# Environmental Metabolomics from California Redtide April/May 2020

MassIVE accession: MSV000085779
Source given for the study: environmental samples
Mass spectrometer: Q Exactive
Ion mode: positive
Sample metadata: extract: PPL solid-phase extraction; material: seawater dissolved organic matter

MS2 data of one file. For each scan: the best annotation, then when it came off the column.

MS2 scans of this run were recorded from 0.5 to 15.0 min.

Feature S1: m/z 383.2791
'81.071' '392' "C6H9+"; '95.086' '773' "C7H11+"; '107.086' '526' "C8H11+"; '109.102' '999' "C8H13+"; '121.101' '601'; '123.081' '487'; '123.117' '425' "C9H15+"; '135.117' '333'; '137.096' '379'; '347.259' '475' "C22H35O3+ (loss of 2 H2O)"
Result: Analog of Isomuronic acid (CC(=O)CCCCCCCCCCCCCC1OC(=O)C(C)=C1C(=O)O); mass difference +16.0313, +CH4. Likely C22H38O5, observed as [M+H]+. The link is tentative. It comes off at 10.1 min.

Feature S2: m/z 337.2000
'95.086' '409' "C7H11+"; '97.065' '262' "C6H9O+"; '107.086' '334' "C8H11+"; '109.065' '257' "C7H9O+"; '109.101' '411' "C8H13+"; '121.101' '328'; '123.081' '712'; '133.101' '251'; '319.190' '278'; '337.199' '999' "C19H29O5+ precursor"
Result: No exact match. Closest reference: FA 18:2;O3 ([M+H-2H2O]+ 293.2111), shifted by +43.9898 (+CO2). Ion formula C19H29O5+. Treat the relationship as a lead only. It comes off at 8.9 min.

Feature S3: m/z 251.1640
'95.086' '689' "C7H11+ (loss of C8H12O3)"; '107.086' '583' "C8H11+ (loss of C7H12O3)"; '109.101' '789' "C8H13+ (loss of C7H10O3)"; '119.086' '457' "C9H11+ (loss of C6H12O3)"; '121.101' '617'; '123.081' '999'; '133.101' '449'; '191.143' '539' "C13H19O+ (loss of C2H4O2)"; '233.153' '530' "C15H21O2+ (loss of H2O)"; '251.164' '734' "C15H23O3+ precursor"
Result: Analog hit: 5-hydroxyculmorin | CC1(C)C(O)CCC2(C)C3C(O)CC2(C)C(O)C31 | [M+H-H2O]+ | delta +13.9793 | +O -H2. That gives C15H23O3+. Reads as CH2 oxidized to a carbonyl. Treat the relationship as a lead only. It comes off at 9.3 min.

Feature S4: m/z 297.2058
'95.086' '724' "C7H11+"; '107.086' '633' "C8H11+ (loss of C9H18O4)"; '109.101' '999' "C8H13+ (loss of C9H16O4)"; '119.086' '489' "C9H11+ (loss of C8H18O4)"; '121.101' '628'; '123.081' '723'; '135.117' '802'; '175.148' '829' "C13H19+ (loss of C4H10O4)"; '261.185' '540' "C17H25O2+ (loss of 2 H2O)"; '279.195' '704' "C17H27O3+ (loss of H2O)"
Result: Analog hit: Dihydroartemisinin | CC1CCC2C(C)C(O)OC3OC4(C)CCC1C32OO4 | [M+H-H2O]+ | delta +30.0470 | +C2H6. That gives C17H29O4+. The scaffold is a hypothesis. It comes off at 8.6 min.

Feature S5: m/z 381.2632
'95.086' '611' "C7H11+"; '97.065' '320' "C6H9O+"; '107.086' '459' "C8H11+"; '109.065' '404' "C7H9O+"; '109.102' '742' "C8H13+"; '119.086' '358' "C9H11+"; '121.101' '549'; '123.081' '999'; '123.117' '370' "C9H15+"; '137.096' '324'
Result: The ion is C22H37O5+. (p = 1.00). It comes off at 9.9 min.

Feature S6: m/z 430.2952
'95.086' '245' "C7H11+"; '96.081' '965' "C6H10N+"; '97.065' '279' "C6H9O+"; '107.086' '298' "C8H11+"; '109.065' '394' "C7H9O+"; '109.102' '258' "C8H13+"; '112.076' '861' "C6H10NO+"; '121.101' '249'; '123.081' '314'; '430.295' '999' "C26H40NO4+ precursor"
Result: The ion is C26H40NO4+. (p = 1.00). It comes off at 8.3 min.

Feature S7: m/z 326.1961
'95.086' '232' "C7H11+"; '97.065' '165' "C6H9O+"; '107.086' '139' "C8H11+"; '109.102' '223' "C8H13+"; '111.081' '999' "C7H11O+"; '121.101' '166'; '123.081' '202'; '123.117' '135' "C9H15+"; '179.107' '181' "C11H15O2+ (loss of C6H13NO3)"; '207.102' '375' "C12H15O3+ (loss of C5H13NO2)"
Result: Ion formula probably C17H28NO5+. (p = 0.88). It comes off at 9.7 min.

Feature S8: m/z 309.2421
'83.086' '551' "C6H11+"; '95.086' '708' "C7H11+"; '97.102' '710' "C7H13+"; '107.086' '409' "C8H11+"; '109.101' '999' "C8H13+"; '121.101' '618'; '123.081' '659'; '135.117' '455'; '137.096' '511'; '155.107' '554'
Result: Level 3: related to FA 18:2, with +CO (+27.9949 Da). Likely C19H32O3, observed as [M+H]+. The scaffold is a hypothesis. It comes off at 10.1 min.

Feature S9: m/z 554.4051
'95.086' '88' "C7H11+"; '156.102' '120' "C8H14NO2+"; '238.180' '98' "C14H24NO2+"; '312.217' '113' "C17H30NO4+"; '444.347' '74' "C28H46NO3+ (loss of C3H10O4)"; '462.358' '70' "C28H48NO4+ (loss of C3H8O3)"; '480.368' '56' "C28H50NO5+ (loss of C3H6O2)"; '518.384' '169' "C31H52NO5+ (loss of 2 H2O)"; '536.395' '204' "C31H54NO6+ (loss of H2O)"; '554.406' '999' "C31H56NO7+ precursor"
Result: Ion C31H56NO7+, likely [M+H]+ of C31H55NO7; structure open. (p = 0.88). It comes off at 8.5 min.

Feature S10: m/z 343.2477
'81.070' '728' "C6H9+"; '95.086' '999' "C7H11+"; '97.102' '411' "C7H13+"; '107.086' '472' "C8H11+"; '109.101' '968' "C8H13+"; '121.101' '887'; '123.117' '426' "C9H15+"; '135.117' '443'; '279.232' '457' "C18H31O2+ (loss of CH2O2 + H2O)"; '289.253' '423'
Result: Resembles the [M+H]+ spectrum of FA 18:2;O (m/z 297.2424); the precursor differs by +CH2O2. Formula C19H34O5, [M+H]+. The formula is firmer than the structure. It comes off at 9.6 min.

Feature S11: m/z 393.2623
'81.071' '154' "C6H9+"; '95.086' '269' "C7H11+"; '107.086' '221' "C8H11+"; '109.065' '156' "C7H9O+"; '109.102' '310' "C8H13+"; '119.086' '167' "C9H11+"; '121.101' '254'; '123.081' '547'; '335.220' '199'; '393.262' '999' "C23H37O5+ precursor"
Result: Ion C23H37O5+; neutral C23H36O5, RDBE 6; structure open. It comes off at 10.0 min.

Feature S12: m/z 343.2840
'81.070' '655' "C6H9+"; '83.086' '394' "C6H11+"; '95.086' '907' "C7H11+"; '97.102' '452' "C7H13+"; '107.086' '489' "C8H11+"; '109.102' '999' "C8H13+"; '121.101' '867'; '123.117' '431' "C9H15+"; '135.117' '454'; '279.232' '494' "C18H31O2+ (loss of C2H8O2)"
Result: Ion C20H39O4+, likely [M+H]+ of C20H38O4; structure open. (p = 0.76). It comes off at 9.6 min.

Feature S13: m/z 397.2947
'81.070' '433' "C6H9+"; '95.086' '743' "C7H11+"; '107.086' '567' "C8H11+"; '109.102' '999' "C8H13+"; '121.101' '598'; '123.081' '750'; '123.117' '539' "C9H15+"; '133.101' '310'; '135.117' '307'; '361.273' '365'
Result: The ion is C23H41O5+. (p = 1.00). It comes off at 10.3 min.

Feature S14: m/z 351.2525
'81.070' '385' "C6H9+"; '95.086' '773' "C7H11+"; '107.086' '515' "C8H11+"; '109.102' '840' "C8H13+"; '119.086' '470' "C9H11+"; '121.101' '599'; '123.081' '999'; '133.101' '433'; '135.117' '387'; '351.251' '437' "C21H35O4+ precursor"
Result: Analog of FA 20:3; mass difference +43.9898, +CO2. Likely C21H34O4, observed as [M+H]+. The scaffold is a hypothesis. It comes off at 10.4 min.

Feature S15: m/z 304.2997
'87.045' '10'; '91.055' '422' "C7H7+"; '95.086' '9'; '109.102' '9'; '175.148' '9'; '212.237' '254' "C14H30N+ (loss of C7H8)"; '304.300' '999' "C21H38N+ precursor"
Result: The ion is C21H38N+. Class: Benzene and substituted derivatives. (p = 1.00). It comes off at 10.2 min.

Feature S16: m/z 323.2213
'81.070' '411' "C6H9+"; '95.086' '812' "C7H11+"; '107.086' '550' "C8H11+"; '109.101' '999' "C8H13+"; '121.101' '675'; '123.081' '919'; '123.117' '450' "C9H15+"; '137.096' '448'; '305.210' '411'; '323.219' '488' "C19H31O4+ precursor"
Result: Level 3: related to FA 18:4;O, with +CH2O (+30.0106 Da). Formula C19H30O4, [M+H]+. The formula is firmer than the structure. It comes off at 9.8 min.

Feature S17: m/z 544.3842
'95.086' '317' "C7H11+"; '119.086' '386' "C9H11+"; '123.081' '552'; '133.101' '220'; '137.096' '302'; '141.091' '575' "C8H13O2+"; '147.080' '230' "C10H11O+"; '165.091' '415' "C10H13O2+"; '183.102' '667' "C10H15O3+"; '201.112' '999' "C10H17O4+"
Result: Ion C29H54NO8+, likely [M+NH4]+ of C29H50O8; structure open. (p = 0.91). It comes off at 9.6 min.

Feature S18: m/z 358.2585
'95.086' '410' "C7H11+"; '109.102' '524' "C8H13+"; '137.096' '398'; '235.205' '352' "C16H27O+ (loss of C3H9NO4)"; '277.216' '484' "C18H29O2+ (loss of CH7NO3)"; '287.200' '688' "C19H27O2+ (loss of H9NO3)"; '295.226' '376' "C18H31O3+ (loss of CH5NO2)"; '305.211' '999' "C19H29O3+ (loss of 2 H2O + NH3)"; '323.221' '662' "C19H31O4+ (loss of H2O + NH3)"; '341.232' '576' "C19H33O5+ (loss of NH3)"
Result: Ion C19H36NO5+, likely [M+NH4]+ of C19H32O5; structure open. (p = 0.98). It comes off at 9.2 min.

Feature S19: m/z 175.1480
'81.070' '36'; '91.055' '25'; '95.086' '34'; '105.070' '90' "C8H9+ (loss of C5H10)"; '107.086' '26'; '119.086' '357' "C9H11+ (loss of C4H8)"; '133.101' '999'; '147.117' '74'; '175.148' '723' "C13H19+ precursor"
Result: The ion is C13H19+. (p = 1.00). It comes off at 10.4 min.

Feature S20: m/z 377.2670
'81.071' '116' "C6H9+"; '95.086' '186' "C7H11+"; '107.086' '144' "C8H11+"; '109.102' '231' "C8H13+"; '121.101' '162'; '123.081' '339'; '123.117' '122' "C9H15+"; '133.101' '108'; '359.257' '125'; '377.266' '999' "C23H37O4+ precursor"
Result: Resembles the [M+H]+ spectrum of 5-(1,2,4a,5-tetramethyl-7-oxo-3,4,8,8a-tetrahydro-2H-naphthalen-1-yl)-3-methylpentanoic acid (CC1=CC(=O)CC2C1(C)CCC(C)C2(C)CCC(C)CC(=O)O, m/z 321.2424); the precursor differs by +C3H4O. Ion C23H37O4+, neutral C23H36O4. Treat the relationship as a lead only. It comes off at 10.3 min.

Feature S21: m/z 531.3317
'81.070' '451' "C6H9+"; '93.070' '384' "C7H9+"; '95.086' '473' "C7H11+"; '107.086' '381' "C8H11+"; '177.127' '999' "C12H17O+"; '199.112' '591' "C14H15O+"; '205.122' '903' "C13H17O2+"; '459.289' '388' "C31H39O3+ (loss of H8O4)"; '477.300' '712' "C31H41O4+ (loss of 3 H2O)"; '495.311' '670' "C31H43O5+ (loss of 2 H2O)"
Result: The ion is C31H47O7+. (p = 0.99). It comes off at 9.4 min.

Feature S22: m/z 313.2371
'81.070' '236' "C6H9+"; '95.086' '355' "C7H11+"; '107.086' '240' "C8H11+"; '109.101' '373' "C8H13+"; '111.081' '253' "C7H11O+"; '121.101' '290'; '137.096' '199'; '149.132' '193' "C11H17+ (loss of C7H16O4)"; '277.216' '999' "C18H29O2+ (loss of 2 H2O)"; '295.226' '811' "C18H31O3+ (loss of H2O)"
Result: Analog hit: FA 18:2;O3 | [M+H-H2O]+ | delta +2.0157 | +H2. Ion formula C18H33O4+. Probably two more hydrogens (a reduced form); the site is not known. The link is tentative. It comes off at 9.9 min.

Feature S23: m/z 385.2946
'79.055' '295' "C6H7+"; '85.065' '274' "C5H9O+"; '87.045' '999' "C4H7O2+"; '95.086' '725' "C7H11+"; '97.065' '469' "C6H9O+"; '109.102' '410' "C8H13+"; '121.101' '449'; '123.081' '989'; '141.091' '606' "C8H13O2+"; '229.180' '375' "C13H25O3+ (loss of C9H16O2)"
Result: Ion formula probably C22H41O5+. (p = 0.77). It comes off at 9.6 min.

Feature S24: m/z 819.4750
'146.982' '157'; '203.045' '28'; '221.055' '55' "C6H15NaO5P+"; '321.144' '160' "C12H27NaO6P+"; '421.233' '999' "C18H39NaO7P+"
Result: The ion is C36H78NaO14P2+. (p = 0.99). It comes off at 10.4 min.

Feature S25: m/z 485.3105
'95.086' '309' "C7H11+"; '97.065' '196' "C6H9O+"; '119.086' '419' "C9H11+"; '123.081' '569'; '137.096' '298'; '141.091' '519' "C8H13O2+"; '147.081' '201' "C10H11O+"; '165.091' '431' "C10H13O2+"; '183.102' '640' "C10H15O3+"; '201.112' '999' "C10H17O4+"
Result: Ion C26H45O8+, likely [M+H]+ of C26H44O8; structure open. (p = 0.94). It comes off at 8.9 min.

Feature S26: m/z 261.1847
'95.086' '182' "C7H11+ (loss of C10H14O2)"; '107.086' '283' "C8H11+ (loss of C9H14O2)"; '123.081' '999'; '145.101' '361' "C11H13+ (loss of C6H12O2)"; '147.117' '166'; '159.117' '785' "C12H15+ (loss of C5H10O2)"; '185.132' '213' "C14H17+ (loss of C3H8O2)"; '201.164' '681' "C15H21+ (loss of C2H4O2)"; '243.174' '380' "C17H23O+ (loss of H2O)"; '261.185' '786' "C17H25O2+ precursor"
Result: The ion is C17H25O2+. (p = 0.99). It comes off at 10.2 min.

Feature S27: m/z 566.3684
'81.071' '388' "C6H9+"; '93.070' '411' "C7H9+"; '95.086' '369' "C7H11+"; '111.081' '999' "C7H11O+"; '137.060' '420' "C8H9O2+"; '193.122' '668' "C12H17O2+"; '477.300' '431' "C31H41O4+ (loss of H11NO4)"; '495.311' '554' "C31H43O5+ (loss of H9NO3)"; '513.322' '958' "C31H45O6+ (loss of 2 H2O + NH3)"; '531.333' '485' "C31H47O7+ (loss of H2O + NH3)"
Result: Ion C31H52NO8+, likely [M+NH4]+ of C31H48O8; structure open. (p = 0.99). It comes off at 10.1 min.

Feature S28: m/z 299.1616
'81.070' '483' "C6H9+"; '83.086' '581' "C6H11+"; '95.086' '883' "C7H11+"; '97.102' '392' "C7H13+"; '109.102' '946' "C8H13+ (loss of C4H15O6P)"; '111.117' '337' "C8H15+ (loss of C4H13O6P)"; '121.101' '322'; '123.117' '999' "C9H15+ (loss of C3H13O6P)"; '137.133' '327' "C10H17+ (loss of C2H11O6P)"; '199.073' '378' "C6H16O5P+ (loss of C6H12O)"
Result: The ion is C12H28O6P+. Possibly formed in the source. (p = 0.96). It comes off at 10.4 min.

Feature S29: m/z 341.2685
'81.070' '439' "C6H9+"; '95.086' '863' "C7H11+"; '107.086' '415' "C8H11+"; '109.101' '999' "C8H13+"; '121.101' '534'; '123.081' '365'; '123.117' '472' "C9H15+"; '135.117' '386'; '149.133' '312' "C11H17+ (loss of C9H20O4)"; '305.247' '728' "C20H33O2+ (loss of 2 H2O)"
Result: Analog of FA 20:2; mass difference +31.9898, +O2. Formula C20H36O4, [M+H]+. The link is tentative. It comes off at 10.3 min.
